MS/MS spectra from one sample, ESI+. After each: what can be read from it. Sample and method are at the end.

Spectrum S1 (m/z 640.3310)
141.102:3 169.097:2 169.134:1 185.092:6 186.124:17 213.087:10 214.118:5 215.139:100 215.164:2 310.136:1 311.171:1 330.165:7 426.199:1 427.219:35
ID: Peaks explained: 427.219 C19H31N4O7+, 215.139 C10H19N2O3+, 186.124 C8H16N3O2+. C28H46N7O10+; most likely C28H45N7O10 as [M+H]+. No structure assigned. Likely class: Peptidomimetics. Estimated probability 0.96. Retention 3.4 min.
Ranked candidates for C28H45N7O10 [M+H]+: CC(C)C(NC(=O)C1CCCN1C(=O)C(CC(=O)O)NC(=O)C1CCCN1C(=O)C(NC(=O)C(N)CC(N)=O)C(C)C)C(=O)O (in silico): 0.14; something else: 0.86

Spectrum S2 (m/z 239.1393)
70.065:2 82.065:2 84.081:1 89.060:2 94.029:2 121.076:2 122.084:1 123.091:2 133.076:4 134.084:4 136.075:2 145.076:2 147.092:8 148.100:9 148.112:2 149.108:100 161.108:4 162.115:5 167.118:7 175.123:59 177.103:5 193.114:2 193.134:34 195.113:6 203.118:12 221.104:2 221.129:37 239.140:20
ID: C12H19N2O3+; most likely C12H18N2O3 as [M+H]+. No structure assigned. Estimated probability 0.93. Retention 3.4 min.

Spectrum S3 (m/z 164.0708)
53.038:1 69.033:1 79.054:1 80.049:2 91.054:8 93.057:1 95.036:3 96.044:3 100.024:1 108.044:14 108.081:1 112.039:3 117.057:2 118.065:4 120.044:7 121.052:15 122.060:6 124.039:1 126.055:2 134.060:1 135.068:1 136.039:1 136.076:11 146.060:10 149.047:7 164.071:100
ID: Composition C9H10NO2+; not identified further. Estimated probability 1.00. Retention 3.4 min.

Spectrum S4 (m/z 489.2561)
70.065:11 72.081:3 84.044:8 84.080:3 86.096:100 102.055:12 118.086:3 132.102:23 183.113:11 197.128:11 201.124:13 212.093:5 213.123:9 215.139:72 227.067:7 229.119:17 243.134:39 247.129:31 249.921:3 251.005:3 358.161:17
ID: Fragment formulas: 243.134 C11H19N2O4+, 215.139 C10H19N2O3+, 86.096 C5H12N+. C21H37N4O9+; most likely C21H36N4O9 as [M+H]+. No structure assigned. Likely class: Polypeptides. Estimated probability 0.99. Retention 3.5 min.

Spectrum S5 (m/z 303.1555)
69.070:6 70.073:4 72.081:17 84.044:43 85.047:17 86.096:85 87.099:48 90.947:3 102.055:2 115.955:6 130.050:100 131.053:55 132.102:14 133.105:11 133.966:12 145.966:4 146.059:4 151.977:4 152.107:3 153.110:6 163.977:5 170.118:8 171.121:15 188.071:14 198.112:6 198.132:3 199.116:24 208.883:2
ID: C13H23N2O6+; most likely C13H22N2O6 as [M+H]+. No structure assigned. Likely class: Carboxylic acids and derivatives. Estimated probability 0.98. Retention 3.5 min.

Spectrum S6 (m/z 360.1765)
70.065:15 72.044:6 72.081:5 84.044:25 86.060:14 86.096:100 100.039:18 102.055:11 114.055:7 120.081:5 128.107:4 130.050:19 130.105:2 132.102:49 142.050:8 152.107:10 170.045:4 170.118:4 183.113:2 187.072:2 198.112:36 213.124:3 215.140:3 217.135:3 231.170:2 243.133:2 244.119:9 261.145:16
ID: C15H26N3O7+; most likely C15H25N3O7 as [M+H]+. No structure assigned. Likely class: Carboxylic acids and derivatives. Estimated probability 0.97. Retention 3.5 min.
Ranked candidates for C15H25N3O7 [M+H]+: CC(=O)NCC(=O)NC(CCC(=O)NC(CC(C)C)C(=O)O)C(=O)O (in silico): 0.12; something else: 0.88

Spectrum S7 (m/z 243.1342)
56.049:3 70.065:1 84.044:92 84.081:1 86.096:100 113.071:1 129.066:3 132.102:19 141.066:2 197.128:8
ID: Composition C11H19N2O4+; not identified further. Likely class: Carboxylic acids and derivatives. Possibly formed in the source. Estimated probability 1.00. Retention 3.6 min.

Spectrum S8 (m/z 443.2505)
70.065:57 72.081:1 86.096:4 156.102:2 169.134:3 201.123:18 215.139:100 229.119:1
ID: Fragments: 215.139 C10H19N2O3+, 201.123 C9H17N2O3+, 86.096 C5H12N+, 70.065 C4H8N+. C20H35N4O7+; most likely C20H34N4O7 as [M+H]+. No structure assigned. Likely class: Polypeptides. Estimated probability 1.00. Retention 3.6 min.

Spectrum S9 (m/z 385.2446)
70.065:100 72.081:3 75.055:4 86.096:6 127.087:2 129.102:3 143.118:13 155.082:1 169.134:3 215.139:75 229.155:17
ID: C18H33N4O5+; most likely C18H32N4O5 as [M+H]+. No structure assigned. Likely class: Polypeptides. Estimated probability 1.00. Retention 3.6 min.
Ranked candidates for C18H32N4O5 [M+H]+: CCC(C)C(NC(=O)CN)C(=O)N1CCCC1C(=O)NC(C(=O)O)C(C)C (in silico): 0.13; CC(C)CC(NC(=O)CN)C(=O)N1CCCC1C(=O)NC(C(=O)O)C(C)C (in silico): 0.05; something else: 0.82

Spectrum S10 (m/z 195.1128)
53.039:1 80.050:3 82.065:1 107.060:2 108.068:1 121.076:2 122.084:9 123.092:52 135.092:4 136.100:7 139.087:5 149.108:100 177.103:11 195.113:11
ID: C10H15N2O2+; most likely C10H14N2O2 as [M+H]+. No structure assigned. Likely class: Diazines. Estimated probability 0.95. Retention 3.6 min.
Ranked candidates for C10H14N2O2 [M+H]+: 4-(5,6-dimethylpyrazin-2-yl)butanoic acid, Cc1ncc(CCCC(=O)O)nc1C: 0.10; Cc1cnc(C)c(CCCC(=O)O)n1 (in silico): 0.07; Cc1cnc(CCCC(=O)O)c(C)n1 (in silico): 0.04; something else: 0.79

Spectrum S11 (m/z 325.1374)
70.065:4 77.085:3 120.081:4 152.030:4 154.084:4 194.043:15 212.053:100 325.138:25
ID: C13H22N2NaO6+; most likely C13H22N2O6 as [M+Na]+. No structure assigned. Likely class: Carboxylic acids and derivatives. Estimated probability 0.99. Retention 3.6 min.

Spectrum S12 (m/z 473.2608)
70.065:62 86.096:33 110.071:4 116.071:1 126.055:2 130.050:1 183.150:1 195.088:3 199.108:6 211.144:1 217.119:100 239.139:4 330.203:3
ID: Assigned ions: 217.119 C9H17N2O4+, 199.108 C9H15N2O3+, 86.096 C5H12N+, 70.065 C4H8N+. Composition C21H37N4O8+; not identified further. Likely class: Polypeptides. Estimated probability 0.99. Retention 3.6 min.

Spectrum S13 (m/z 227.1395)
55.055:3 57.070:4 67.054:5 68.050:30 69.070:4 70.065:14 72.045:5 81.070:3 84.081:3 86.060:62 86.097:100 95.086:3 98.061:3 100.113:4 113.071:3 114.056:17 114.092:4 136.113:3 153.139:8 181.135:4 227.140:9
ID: Fragments: 86.097 C5H12N+, 86.060 C4H8NO+, 68.050 C4H6N+. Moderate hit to cyclo(L-Leu-L-4-Hyp), CC(C)CC1NC(=O)C2CC(O)CN2C1=O; C11H18N2O3 as [M+H]+. The formula is firmer than the structure. (Organic acids and derivatives > Carboxylic acids and derivatives). Retention 3.7 min.

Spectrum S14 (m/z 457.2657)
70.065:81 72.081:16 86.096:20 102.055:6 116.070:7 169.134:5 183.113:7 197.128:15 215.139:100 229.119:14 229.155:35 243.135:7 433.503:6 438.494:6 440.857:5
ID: Assigned ions: 215.139 C10H19N2O3+, 70.065 C4H8N+. C21H37N4O7+; most likely C21H36N4O7 as [M+H]+. No structure assigned. Likely class: Polypeptides. Estimated probability 0.97. Retention 3.8 min.
Ranked candidates for C21H36N4O7 [M+H]+: CCC(C)C(NC(=O)C(N)CCC(=O)O)C(=O)N1CCCC1C(=O)NC(C(=O)O)C(C)C (in silico): 0.07; CC(C)CC(NC(=O)C(N)CCC(=O)O)C(=O)N1CCCC1C(=O)NC(C(=O)O)C(C)C (in silico): 0.04; something else: 0.89

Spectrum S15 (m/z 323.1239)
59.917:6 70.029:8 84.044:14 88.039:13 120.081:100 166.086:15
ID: C15H19N2O6+; most likely C15H18N2O6 as [M+H]+. No structure assigned. Likely class: Carboxylic acids and derivatives. Estimated probability 0.96. Retention 3.8 min.
Ranked candidates for C15H18N2O6 [M+H]+: CC(=O)NC(CC(=O)O)C(=O)NC(Cc1ccccc1)C(=O)O (in silico): 0.21; something else: 0.79

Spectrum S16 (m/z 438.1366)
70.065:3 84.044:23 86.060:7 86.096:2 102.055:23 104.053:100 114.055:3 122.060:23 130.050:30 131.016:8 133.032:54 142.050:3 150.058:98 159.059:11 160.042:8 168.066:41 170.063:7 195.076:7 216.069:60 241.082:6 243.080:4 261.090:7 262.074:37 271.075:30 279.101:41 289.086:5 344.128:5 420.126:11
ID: C16H28N3O7S2+; most likely C16H27N3O7S2 as [M+H]+. No structure assigned. Likely class: Carboxylic acids and derivatives. Estimated probability 0.97. Retention 3.8 min.
Ranked candidates for C16H27N3O7S2 [M+H]+: CSCCC(NC(=O)CCC(NC(=O)C(CCSC)NC=O)C(=O)O)C(=O)O (in silico): 0.18; something else: 0.82

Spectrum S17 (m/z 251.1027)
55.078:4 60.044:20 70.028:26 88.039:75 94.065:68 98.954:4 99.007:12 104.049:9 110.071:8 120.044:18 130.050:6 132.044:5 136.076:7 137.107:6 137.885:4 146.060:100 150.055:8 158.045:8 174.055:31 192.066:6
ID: C12H14N2O4, [M+H]+, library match (level 2). SMILES CC(=O)NC(CC(=O)c1ccccc1N)C(=O)O. Retention 3.9 min.

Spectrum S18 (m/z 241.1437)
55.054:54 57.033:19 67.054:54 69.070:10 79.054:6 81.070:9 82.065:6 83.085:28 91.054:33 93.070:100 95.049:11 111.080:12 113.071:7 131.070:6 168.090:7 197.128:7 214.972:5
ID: Main product ions: 93.070 C7H9+, 91.054 C7H7+, 67.054 C5H7+, 55.054 C4H7+. C13H21O4+; most likely C13H20O4 as [M+H]+. No structure assigned. Estimated probability 0.96. Retention 3.9 min.

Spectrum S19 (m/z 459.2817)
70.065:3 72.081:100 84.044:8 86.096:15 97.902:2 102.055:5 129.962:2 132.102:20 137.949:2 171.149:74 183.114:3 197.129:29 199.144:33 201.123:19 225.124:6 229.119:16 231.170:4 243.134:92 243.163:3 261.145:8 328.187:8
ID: C21H39N4O7+; most likely C21H38N4O7 as [M+H]+. No structure assigned. Estimated probability 1.00. Retention 3.9 min.
Ranked candidates for C21H38N4O7 [M+H]+: CC(C)CC(NC(=O)C(CCC(=O)O)NC(=O)C(NC(=O)C(N)C(C)C)C(C)C)C(=O)O (in silico): 0.13; CCC(C)C(NC(=O)C(CCC(=O)O)NC(=O)C(NC(=O)C(N)C(C)C)C(C)C)C(=O)O (in silico): 0.03; something else: 0.84

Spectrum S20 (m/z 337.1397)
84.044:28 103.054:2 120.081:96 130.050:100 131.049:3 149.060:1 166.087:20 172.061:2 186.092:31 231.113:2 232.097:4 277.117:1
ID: C16H21N2O6+; most likely C16H20N2O6 as [M+H]+. No structure assigned. Likely class: Carboxylic acids and derivatives. Estimated probability 1.00. Retention 3.9 min.
Ranked candidates for C16H20N2O6 [M+H]+: CC(=O)NC(CCC(=O)NC(Cc1ccccc1)C(=O)O)C(=O)O (in silico): 0.19; something else: 0.81

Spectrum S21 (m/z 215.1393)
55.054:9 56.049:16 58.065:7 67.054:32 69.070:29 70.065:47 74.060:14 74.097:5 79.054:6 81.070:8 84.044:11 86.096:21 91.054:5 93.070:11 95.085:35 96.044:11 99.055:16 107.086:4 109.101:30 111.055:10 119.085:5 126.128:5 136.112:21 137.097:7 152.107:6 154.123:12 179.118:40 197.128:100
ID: Peaks explained: 197.128 C10H17N2O2+, 179.118 C10H15N2O+, 109.101 C8H13+, 95.085 C7H11+, 70.065 C4H8N+, 67.054 C5H7+. Composition C10H19N2O3+; not identified further. Estimated probability 1.00. Retention 3.9 min.

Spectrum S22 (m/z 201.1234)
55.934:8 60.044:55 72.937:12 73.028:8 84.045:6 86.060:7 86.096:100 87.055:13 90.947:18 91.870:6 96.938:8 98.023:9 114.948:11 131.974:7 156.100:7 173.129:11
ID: Composition C9H17N2O3+; not identified further. Likely class: Carboxylic acids and derivatives. Estimated probability 0.90. Retention 4.0 min.
Ranked candidates: Serylleucine, CC(C)CC(NC(=O)C(N)CO)C(=O)O as [M+H-H2O]+: 0.30; CC(C)CC1N=C(O)C(CO)N=C1O as [M+H]+: 0.11; something else: 0.59

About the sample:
Source: Amycolatopsis japonicum
Mass spectrometer: Orbitrap ID-X
Preparation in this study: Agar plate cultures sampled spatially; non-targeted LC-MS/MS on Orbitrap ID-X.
Setting: agar plate
Dataset: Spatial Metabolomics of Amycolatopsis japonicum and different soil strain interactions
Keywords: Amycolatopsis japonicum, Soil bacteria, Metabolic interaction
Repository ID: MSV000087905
